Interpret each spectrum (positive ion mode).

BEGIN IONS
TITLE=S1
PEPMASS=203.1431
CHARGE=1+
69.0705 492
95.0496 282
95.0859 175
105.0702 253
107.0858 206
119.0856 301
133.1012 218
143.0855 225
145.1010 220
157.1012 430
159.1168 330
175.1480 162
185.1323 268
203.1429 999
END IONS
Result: Composition C14H19O+; not identified further. RT = 575 s.
Peak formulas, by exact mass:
69.0705 C5H9+ (loss of C9H10O)
95.0496 C6H7O+ (loss of C8H12)
95.0859 C7H11+ (loss of C7H8O)
105.0702 C8H9+ (loss of C6H10O)
107.0858 C8H11+ (loss of C6H8O)
119.0856 C9H11+ (loss of C5H8O)
133.1012 C10H13+ (loss of C4H6O)
143.0855 C11H11+ (loss of C3H8O)
145.1010 C11H13+ (loss of C3H6O)
157.1012 C12H13+ (loss of C2H6O)
159.1168 C12H15+ (loss of C2H4O)
175.1480 C13H19+ (loss of CO)
185.1323 C14H17+ (loss of H2O)
203.1429 C14H19O+ precursor

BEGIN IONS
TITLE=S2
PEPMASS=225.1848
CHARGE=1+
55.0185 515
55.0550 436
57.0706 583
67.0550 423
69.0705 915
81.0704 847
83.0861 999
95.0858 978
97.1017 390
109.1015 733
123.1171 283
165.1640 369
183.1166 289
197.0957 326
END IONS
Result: Composition C14H25O2+; not identified further. RT = 577 s.
Peak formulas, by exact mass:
55.0185 C3H3O+ (loss of C11H22O)
55.0550 C4H7+ (loss of C10H18O2)
57.0706 C4H9+ (loss of C10H16O2)
67.0550 C5H7+ (loss of C9H18O2)
69.0705 C5H9+ (loss of C9H16O2)
81.0704 C6H9+ (loss of C8H16O2)
83.0861 C6H11+ (loss of C8H14O2)
95.0858 C7H11+ (loss of C7H14O2)
97.1017 C7H13+ (loss of C7H12O2)
109.1015 C8H13+ (loss of C6H12O2)
123.1171 C9H15+ (loss of C5H10O2)
165.1640 C12H21+ (loss of C2H4O2)

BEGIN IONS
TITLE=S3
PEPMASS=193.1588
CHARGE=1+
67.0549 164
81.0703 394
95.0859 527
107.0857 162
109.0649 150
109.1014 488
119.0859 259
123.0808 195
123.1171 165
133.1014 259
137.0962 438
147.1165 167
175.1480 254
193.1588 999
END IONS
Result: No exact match. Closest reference: 12-Hydroxy lauric acid, O=C(O)CCCCCCCCCCCO ([M+H-2H2O]+ 181.1587), shifted by +12.0000 (+C). Ion formula C13H21O+. The formula is firmer than the structure. RT = 582 s.
Peak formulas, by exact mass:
67.0549 C5H7+ (loss of C8H14O)
81.0703 C6H9+ (loss of C7H12O)
95.0859 C7H11+ (loss of C6H10O)
107.0857 C8H11+ (loss of C5H10O)
109.0649 C7H9O+ (loss of C6H12)
109.1014 C8H13+ (loss of C5H8O)
119.0859 C9H11+ (loss of C4H10O)
123.0808 C8H11O+ (loss of C5H10)
123.1171 C9H15+ (loss of C4H6O)
133.1014 C10H13+ (loss of C3H8O)
137.0962 C9H13O+ (loss of C4H8)
147.1165 C11H15+ (loss of C2H6O)
175.1480 C13H19+ (loss of H2O)
193.1588 C13H21O+ precursor

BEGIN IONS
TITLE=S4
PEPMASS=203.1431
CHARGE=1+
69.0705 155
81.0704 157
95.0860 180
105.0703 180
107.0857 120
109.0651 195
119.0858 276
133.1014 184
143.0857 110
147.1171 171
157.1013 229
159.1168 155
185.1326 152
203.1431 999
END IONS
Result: Composition C14H19O+; not identified further. RT = 586 s.
Peak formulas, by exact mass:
69.0705 C5H9+ (loss of C9H10O)
81.0704 C6H9+ (loss of C8H10O)
95.0860 C7H11+ (loss of C7H8O)
105.0703 C8H9+ (loss of C6H10O)
107.0857 C8H11+ (loss of C6H8O)
109.0651 C7H9O+ (loss of C7H10)
119.0858 C9H11+ (loss of C5H8O)
133.1014 C10H13+ (loss of C4H6O)
143.0857 C11H11+ (loss of C3H8O)
147.1171 C11H15+ (loss of C3H4O)
157.1013 C12H13+ (loss of C2H6O)
159.1168 C12H15+ (loss of C2H4O)
185.1326 C14H17+ (loss of H2O)
203.1431 C14H19O+ precursor

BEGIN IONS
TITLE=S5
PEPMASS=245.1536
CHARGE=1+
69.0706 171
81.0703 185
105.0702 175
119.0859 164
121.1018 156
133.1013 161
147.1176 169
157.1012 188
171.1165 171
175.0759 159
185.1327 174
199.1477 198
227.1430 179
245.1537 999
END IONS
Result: Composition C16H21O2+; not identified further. RT = 587 s.
Peak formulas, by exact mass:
69.0706 C5H9+ (loss of C11H12O2)
81.0703 C6H9+ (loss of C10H12O2)
105.0702 C8H9+ (loss of C8H12O2)
119.0859 C9H11+ (loss of C7H10O2)
121.1018 C9H13+ (loss of C7H8O2)
133.1013 C10H13+ (loss of C6H8O2)
147.1176 C11H15+ (loss of C5H6O2)
157.1012 C12H13+ (loss of C4H8O2)
171.1165 C13H15+ (loss of C3H6O2)
175.0759 C11H11O2+ (loss of C5H10)
185.1327 C14H17+ (loss of C2H4O2)
199.1477 C15H19+ (loss of CH2O2)
227.1430 C16H19O+ (loss of H2O)
245.1537 C16H21O2+ precursor

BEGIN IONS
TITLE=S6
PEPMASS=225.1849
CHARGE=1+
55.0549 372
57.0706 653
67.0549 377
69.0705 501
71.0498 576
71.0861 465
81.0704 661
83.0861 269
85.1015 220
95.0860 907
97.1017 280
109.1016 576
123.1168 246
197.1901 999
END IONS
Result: Composition C14H25O2+; not identified further. RT = 589 s.
Peak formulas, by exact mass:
55.0549 C4H7+ (loss of C10H18O2)
57.0706 C4H9+ (loss of C10H16O2)
67.0549 C5H7+ (loss of C9H18O2)
69.0705 C5H9+ (loss of C9H16O2)
71.0498 C4H7O+ (loss of C10H18O)
71.0861 C5H11+ (loss of C9H14O2)
81.0704 C6H9+ (loss of C8H16O2)
83.0861 C6H11+ (loss of C8H14O2)
85.1015 C6H13+ (loss of C8H12O2)
95.0860 C7H11+ (loss of C7H14O2)
97.1017 C7H13+ (loss of C7H12O2)
109.1016 C8H13+ (loss of C6H12O2)
123.1168 C9H15+ (loss of C5H10O2)
197.1901 C13H25O+ (loss of CO)

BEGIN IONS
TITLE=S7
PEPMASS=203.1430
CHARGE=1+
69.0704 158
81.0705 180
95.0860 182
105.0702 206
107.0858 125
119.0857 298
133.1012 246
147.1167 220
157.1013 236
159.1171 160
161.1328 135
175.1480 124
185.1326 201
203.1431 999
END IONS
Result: Level 3: related to the [M+H-H2O]+ ion of 8a-methyl-3,5-dimethylidene-dodecahydronaphtho[2,3-b]furan-2-one, C=C1C(=O)OC2CC3(C)CCCC(=C)C3CC12, with -C (-12.0000 Da). Ion formula C14H19O+. The formula is firmer than the structure. RT = 592 s.
Peak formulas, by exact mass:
69.0704 C5H9+ (loss of C9H10O)
81.0705 C6H9+ (loss of C8H10O)
95.0860 C7H11+ (loss of C7H8O)
105.0702 C8H9+ (loss of C6H10O)
107.0858 C8H11+ (loss of C6H8O)
119.0857 C9H11+ (loss of C5H8O)
133.1012 C10H13+ (loss of C4H6O)
147.1167 C11H15+ (loss of C3H4O)
157.1013 C12H13+ (loss of C2H6O)
159.1171 C12H15+ (loss of C2H4O)
161.1328 C12H17+ (loss of C2H2O)
175.1480 C13H19+ (loss of CO)
185.1326 C14H17+ (loss of H2O)
203.1431 C14H19O+ precursor

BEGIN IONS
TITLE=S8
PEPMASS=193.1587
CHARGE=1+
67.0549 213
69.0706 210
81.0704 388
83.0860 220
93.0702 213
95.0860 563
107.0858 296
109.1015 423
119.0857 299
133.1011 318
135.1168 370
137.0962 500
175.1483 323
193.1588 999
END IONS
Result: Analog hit: 12-Hydroxy lauric acid | O=C(O)CCCCCCCCCCCO | [M+H-2H2O]+ | delta +12.0000 | +C. Ion formula C13H21O+. Treat the relationship as a lead only. RT = 594 s.
Peak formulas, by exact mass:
67.0549 C5H7+ (loss of C8H14O)
69.0706 C5H9+ (loss of C8H12O)
81.0704 C6H9+ (loss of C7H12O)
83.0860 C6H11+ (loss of C7H10O)
93.0702 C7H9+ (loss of C6H12O)
95.0860 C7H11+ (loss of C6H10O)
107.0858 C8H11+ (loss of C5H10O)
109.1015 C8H13+ (loss of C5H8O)
119.0857 C9H11+ (loss of C4H10O)
133.1011 C10H13+ (loss of C3H8O)
135.1168 C10H15+ (loss of C3H6O)
137.0962 C9H13O+ (loss of C4H8)
175.1483 C13H19+ (loss of H2O)
193.1588 C13H21O+ precursor

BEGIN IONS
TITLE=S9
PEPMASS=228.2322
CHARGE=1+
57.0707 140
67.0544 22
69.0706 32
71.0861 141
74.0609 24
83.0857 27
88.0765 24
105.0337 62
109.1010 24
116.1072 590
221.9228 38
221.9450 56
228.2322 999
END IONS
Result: Ion C14H30NO+, likely [M+H]+ of C14H29NO; structure open. RT = 597 s.
Peak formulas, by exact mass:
57.0707 C4H9+ (loss of C10H21NO)
69.0706 C5H9+ (loss of C9H21NO)
71.0861 C5H11+ (loss of C9H19NO)
74.0609 C3H8NO+ (loss of C11H22)
83.0857 C6H11+ (loss of C8H19NO)
88.0765 C4H10NO+ (loss of C10H20)
109.1010 C8H13+ (loss of C6H17NO)
116.1072 C6H14NO+ (loss of C8H16)
228.2322 C14H30NO+ precursor
Structure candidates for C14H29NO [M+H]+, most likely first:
CCCCCCCCNC(=O)C(C)C(C)C (in silico): 15%
N-octylhexanamide, CCCCCCCCNC(=O)CCCCC: 12%
CCCCCCCCNC(=O)CC(C)CC (in silico): 3%
4-methyl-N-octylpentanamide, CCCCCCCCNC(=O)CCC(C)C: 3%
something else: 67%

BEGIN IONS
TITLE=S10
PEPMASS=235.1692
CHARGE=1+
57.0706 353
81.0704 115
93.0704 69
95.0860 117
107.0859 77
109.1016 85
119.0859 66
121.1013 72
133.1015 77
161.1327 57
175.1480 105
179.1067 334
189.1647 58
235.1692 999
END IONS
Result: Ion C15H23O2+, likely [M+H]+ of C15H22O2; structure open. RT = 603 s.
Peak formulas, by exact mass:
57.0706 C4H9+ (loss of C11H14O2)
81.0704 C6H9+ (loss of C9H14O2)
93.0704 C7H9+ (loss of C8H14O2)
95.0860 C7H11+ (loss of C8H12O2)
107.0859 C8H11+ (loss of C7H12O2)
109.1016 C8H13+ (loss of C7H10O2)
119.0859 C9H11+ (loss of C6H12O2)
121.1013 C9H13+ (loss of C6H10O2)
133.1015 C10H13+ (loss of C5H10O2)
161.1327 C12H17+ (loss of C3H6O2)
175.1480 C13H19+ (loss of C2H4O2)
179.1067 C11H15O2+ (loss of C4H8)
189.1647 C14H21+ (loss of CH2O2)
235.1692 C15H23O2+ precursor
Structure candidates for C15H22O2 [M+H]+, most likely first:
3,5-Ditert-butyl-4-hydroxybenzaldehyde, CC(C)(C)c1cc(C=O)cc(C(C)(C)C)c1O: 11%
3,5-Di-tert-butylsalicylaldehyde, CC(C)(C)c1cc(C=O)c(O)c(C(C)(C)C)c1: 11%
3,5-Di-tert-butylbenzoic acid, CC(C)(C)c1cc(C(=O)O)cc(C(C)(C)C)c1: 4%
something else: 74%

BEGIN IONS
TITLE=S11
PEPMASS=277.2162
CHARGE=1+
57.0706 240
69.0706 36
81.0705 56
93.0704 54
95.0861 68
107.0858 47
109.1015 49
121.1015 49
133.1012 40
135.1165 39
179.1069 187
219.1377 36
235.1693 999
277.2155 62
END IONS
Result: Composition C18H29O2+; not identified further. RT = 606 s.
Peak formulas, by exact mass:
57.0706 C4H9+
81.0705 C6H9+ (loss of C12H20O2)
93.0704 C7H9+ (loss of C11H20O2)
95.0861 C7H11+ (loss of C11H18O2)
107.0858 C8H11+ (loss of C10H18O2)
109.1015 C8H13+ (loss of C10H16O2)
121.1015 C9H13+ (loss of C9H16O2)
179.1069 C11H15O2+ (loss of C7H14)
235.1693 C15H23O2+ (loss of C3H6)
277.2155 C18H29O2+ precursor

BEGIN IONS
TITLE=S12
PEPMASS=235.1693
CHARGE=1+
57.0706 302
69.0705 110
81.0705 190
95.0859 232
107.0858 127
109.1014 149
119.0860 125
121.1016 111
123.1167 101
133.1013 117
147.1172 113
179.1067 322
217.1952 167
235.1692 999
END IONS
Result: Ion C15H23O2+, likely [M+H]+ of C15H22O2; structure open. RT = 609 s.
Peak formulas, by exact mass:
57.0706 C4H9+ (loss of C11H14O2)
69.0705 C5H9+ (loss of C10H14O2)
81.0705 C6H9+ (loss of C9H14O2)
95.0859 C7H11+ (loss of C8H12O2)
107.0858 C8H11+ (loss of C7H12O2)
109.1014 C8H13+ (loss of C7H10O2)
119.0860 C9H11+ (loss of C6H12O2)
121.1016 C9H13+ (loss of C6H10O2)
123.1167 C9H15+ (loss of C6H8O2)
133.1013 C10H13+ (loss of C5H10O2)
147.1172 C11H15+ (loss of C4H8O2)
179.1067 C11H15O2+ (loss of C4H8)
235.1692 C15H23O2+ precursor
Structure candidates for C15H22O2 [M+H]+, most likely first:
3,5-Ditert-butyl-4-hydroxybenzaldehyde, CC(C)(C)c1cc(C=O)cc(C(C)(C)C)c1O: 11%
3,5-Di-tert-butylsalicylaldehyde, CC(C)(C)c1cc(C=O)c(O)c(C(C)(C)C)c1: 11%
3,5-Di-tert-butylbenzoic acid, CC(C)(C)c1cc(C(=O)O)cc(C(C)(C)C)c1: 4%
something else: 74%

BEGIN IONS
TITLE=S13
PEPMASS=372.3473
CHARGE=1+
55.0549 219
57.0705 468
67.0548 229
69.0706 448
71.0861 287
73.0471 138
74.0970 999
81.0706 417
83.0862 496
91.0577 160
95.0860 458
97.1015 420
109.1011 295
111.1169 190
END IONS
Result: Composition C22H46NO3+; not identified further. RT = 609 s.
Peak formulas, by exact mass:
55.0549 C4H7+
57.0705 C4H9+
67.0548 C5H7+
69.0706 C5H9+
71.0861 C5H11+
81.0706 C6H9+
83.0862 C6H11+
95.0860 C7H11+
97.1015 C7H13+
109.1011 C8H13+
111.1169 C8H15+

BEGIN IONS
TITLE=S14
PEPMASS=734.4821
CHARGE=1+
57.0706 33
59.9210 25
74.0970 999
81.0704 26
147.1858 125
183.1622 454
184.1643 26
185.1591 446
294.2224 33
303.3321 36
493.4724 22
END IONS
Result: No confident match or formula. RT = 611 s

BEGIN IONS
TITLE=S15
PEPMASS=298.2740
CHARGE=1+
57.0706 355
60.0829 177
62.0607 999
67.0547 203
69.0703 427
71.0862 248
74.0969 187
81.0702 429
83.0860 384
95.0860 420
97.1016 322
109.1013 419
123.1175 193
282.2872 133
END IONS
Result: NAE 16:1, C18H35NO2, [M+H]+; N-acylethanolamine by its class-specific fragments. RT = 614 s.
Peak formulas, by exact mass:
57.0706 C4H9+
62.0607 C2H8NO+
67.0547 C5H7+
69.0703 C5H9+
71.0862 C5H11+
74.0969 C4H12N+
81.0702 C6H9+
83.0860 C6H11+
95.0860 C7H11+
97.1016 C7H13+
109.1013 C8H13+ (loss of C10H23NO2)
123.1175 C9H15+ (loss of C9H21NO2)

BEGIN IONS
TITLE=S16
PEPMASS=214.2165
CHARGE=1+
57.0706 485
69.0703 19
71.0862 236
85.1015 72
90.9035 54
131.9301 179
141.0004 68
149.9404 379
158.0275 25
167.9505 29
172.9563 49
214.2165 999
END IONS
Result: Composition C13H28NO+; not identified further. RT = 614 s.
Peak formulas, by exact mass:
57.0706 C4H9+ (loss of C9H19NO)
71.0862 C5H11+ (loss of C8H17NO)
85.1015 C6H13+ (loss of C7H15NO)
214.2165 C13H28NO+ precursor

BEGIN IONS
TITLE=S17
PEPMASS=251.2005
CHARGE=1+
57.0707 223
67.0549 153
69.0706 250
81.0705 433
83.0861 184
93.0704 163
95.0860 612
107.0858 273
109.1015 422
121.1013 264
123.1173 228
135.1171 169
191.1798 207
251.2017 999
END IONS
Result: Composition C16H27O2+; not identified further. Likely class: Fatty Acyls. RT = 618 s.
Peak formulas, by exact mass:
57.0707 C4H9+ (loss of C12H18O2)
67.0549 C5H7+ (loss of C11H20O2)
69.0706 C5H9+ (loss of C11H18O2)
81.0705 C6H9+ (loss of C10H18O2)
83.0861 C6H11+ (loss of C10H16O2)
93.0704 C7H9+ (loss of C9H18O2)
95.0860 C7H11+ (loss of C9H16O2)
107.0858 C8H11+ (loss of C8H16O2)
109.1015 C8H13+ (loss of C8H14O2)
121.1013 C9H13+ (loss of C7H14O2)
123.1173 C9H15+ (loss of C7H12O2)
135.1171 C10H15+ (loss of C6H12O2)
191.1798 C14H23+ (loss of C2H4O2)
251.2017 C16H27O2+ precursor

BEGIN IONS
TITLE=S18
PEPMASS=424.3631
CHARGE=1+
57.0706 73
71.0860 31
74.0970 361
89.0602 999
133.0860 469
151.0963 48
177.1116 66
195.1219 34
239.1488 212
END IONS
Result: Composition C22H50NO6+; not identified further. Likely class: Organooxygen compounds. RT = 625 s.
Peak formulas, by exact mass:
57.0706 C4H9+
151.0963 C6H15O4+
239.1488 C10H23O6+ (loss of C12H27N)

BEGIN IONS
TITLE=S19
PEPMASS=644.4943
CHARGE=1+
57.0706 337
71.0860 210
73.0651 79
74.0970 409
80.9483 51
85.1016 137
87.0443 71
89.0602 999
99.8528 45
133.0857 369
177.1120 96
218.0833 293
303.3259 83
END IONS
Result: Composition C32H70NO11+; not identified further. Likely class: Organooxygen compounds. RT = 626 s.
Peak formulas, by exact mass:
57.0706 C4H9+
71.0860 C5H11+
73.0651 C4H9O+
85.1016 C6H13+
87.0443 C4H7O2+
89.0602 C4H9O2+
133.0857 C6H13O3+
177.1120 C8H17O4+

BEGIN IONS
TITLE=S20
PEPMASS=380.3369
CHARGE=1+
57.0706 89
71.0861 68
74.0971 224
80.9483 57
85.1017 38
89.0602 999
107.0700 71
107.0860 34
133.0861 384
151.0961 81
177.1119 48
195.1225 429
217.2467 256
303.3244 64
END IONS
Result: Composition C20H46NO5+; not identified further. Likely class: Organooxygen compounds. RT = 626 s.
Peak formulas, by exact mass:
57.0706 C4H9+
71.0861 C5H11+
107.0700 C4H11O3+
151.0961 C6H15O4+
195.1225 C8H19O5+ (loss of C12H27N)

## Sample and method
Source given for the study: environmental samples
MS platform: Q Exactive
Method: LC-MS/MS positive mode, Q Exactive
Setting: CTD cast seawater
Material: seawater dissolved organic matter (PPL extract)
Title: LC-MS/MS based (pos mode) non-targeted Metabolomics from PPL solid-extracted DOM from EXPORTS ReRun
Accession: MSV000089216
